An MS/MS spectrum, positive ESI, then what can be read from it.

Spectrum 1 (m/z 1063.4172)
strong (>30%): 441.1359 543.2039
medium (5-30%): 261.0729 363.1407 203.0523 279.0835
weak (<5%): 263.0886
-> Ion C46H72NaO26+, likely [2M+Na]+ of C23H36O13; structure open. This ion alone may not settle the call. Eluted at 286 s.
Peaks: 203.0523 = C6H12NaO6+; 261.0729 = C12H14NaO5+; 279.0835 = C12H16NaO6+; 363.1407 = C17H24NaO7+; 441.1359 = C18H26NaO11+

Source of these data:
Sample origin: Viburnum dentatum
Acquired on: Orbitrap Fusion
Material: leaf
Setting: botanical garden, adult live plants
Dataset: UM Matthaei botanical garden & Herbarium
Keywords: Plant peptides
Repository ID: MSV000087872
